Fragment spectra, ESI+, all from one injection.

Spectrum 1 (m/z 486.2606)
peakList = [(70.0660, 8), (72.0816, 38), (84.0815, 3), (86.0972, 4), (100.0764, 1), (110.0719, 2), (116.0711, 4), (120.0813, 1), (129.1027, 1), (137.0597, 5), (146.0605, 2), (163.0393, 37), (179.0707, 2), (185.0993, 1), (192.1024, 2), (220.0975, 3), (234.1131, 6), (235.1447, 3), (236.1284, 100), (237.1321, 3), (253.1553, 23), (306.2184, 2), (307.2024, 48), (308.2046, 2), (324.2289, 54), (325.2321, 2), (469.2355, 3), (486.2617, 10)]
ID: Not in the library, but it fragments like Di-caffeoyl-spermidine (O=C(C=Cc1ccc(O)c(O)c1)NCCCCNCCCNC(=O)C=Cc1ccc(O)c(O)c1) offset by +16.0313 = +CH4. Ion C26H36N3O6+, neutral C26H35N3O6. The formula is firmer than the structure. Retention time: 573 s.
Peak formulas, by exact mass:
163.0393 C9H7O3+
179.0707 C10H11O3+
220.0975 C12H14NO3+
234.1131 C13H16NO3+
236.1284 C13H18NO3+
307.2024 C17H27N2O3+
324.2289 C17H30N3O3+
486.2617 C26H36N3O6+ (precursor)

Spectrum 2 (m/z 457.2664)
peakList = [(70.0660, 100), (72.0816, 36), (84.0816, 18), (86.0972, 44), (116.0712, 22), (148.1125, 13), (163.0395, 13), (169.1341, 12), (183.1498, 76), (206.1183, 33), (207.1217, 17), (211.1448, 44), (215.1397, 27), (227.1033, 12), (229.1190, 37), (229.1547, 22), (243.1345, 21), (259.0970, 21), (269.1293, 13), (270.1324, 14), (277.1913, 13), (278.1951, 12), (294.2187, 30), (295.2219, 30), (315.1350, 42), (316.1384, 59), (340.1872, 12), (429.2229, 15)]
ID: C21H37N4O7+; most likely C21H36N4O7 as [M+H]+. No structure assigned. Retention time: 572 s.
Peak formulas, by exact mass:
70.0660 C4H8N+
72.0816 C4H10N+
84.0816 C5H10N+
86.0972 C5H12N+
116.0712 C5H10NO2+
148.1125 C10H14N+
163.0395 C9H7O3+
169.1341 C9H17N2O+
183.1498 C10H19N2O+
206.1183 C12H16NO2+
211.1448 C11H19N2O2+
215.1397 C10H19N2O3+
227.1033 C10H15N2O4+
229.1190 C10H17N2O4+
243.1345 C11H19N2O4+
270.1324 C11H18N4O4+•
277.1913 C16H25N2O2+
294.2187 C16H28N3O2+
316.1384 C12H20N4O6+•
340.1872 C16H26N3O5+

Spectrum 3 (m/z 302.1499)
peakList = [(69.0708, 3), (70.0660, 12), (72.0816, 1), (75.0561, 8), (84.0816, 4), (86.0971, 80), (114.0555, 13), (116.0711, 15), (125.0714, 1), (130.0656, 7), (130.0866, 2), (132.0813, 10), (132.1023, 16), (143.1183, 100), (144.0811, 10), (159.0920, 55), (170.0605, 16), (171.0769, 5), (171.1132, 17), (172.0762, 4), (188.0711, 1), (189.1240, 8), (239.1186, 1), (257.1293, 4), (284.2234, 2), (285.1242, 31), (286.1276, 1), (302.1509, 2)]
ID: Composition C16H20N3O3+; not identified further. Likely class: Carboxylic acids and derivatives. Retention time: 571 s.
Peak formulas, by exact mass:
70.0660 C4H8N+
75.0561 C2H7N2O+
86.0971 C5H12N+
114.0555 C5H8NO2+
116.0711 C5H10NO2+
130.0656 C9H8N+
132.0813 C9H10N+
132.1023 C6H14NO2+
143.1183 C7H15N2O+
144.0811 C10H10N+
159.0920 C10H11N2+
170.0605 C11H8NO+
171.0769 C7H11N2O3+
171.1132 C8H15N2O2+
172.0762 C11H10NO+
285.1242 C16H17N2O3+
302.1509 C16H20N3O3+ (precursor)

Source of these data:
Source given for the study: C57BL/6
MS platform: Q-Exactive
Preparation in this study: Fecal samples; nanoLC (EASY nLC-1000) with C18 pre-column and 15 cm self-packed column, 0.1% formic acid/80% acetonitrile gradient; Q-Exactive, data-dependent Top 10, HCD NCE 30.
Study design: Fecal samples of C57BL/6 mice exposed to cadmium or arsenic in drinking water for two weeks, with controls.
Sample: method: nanoLC Q-Exactive positive DDA
Title: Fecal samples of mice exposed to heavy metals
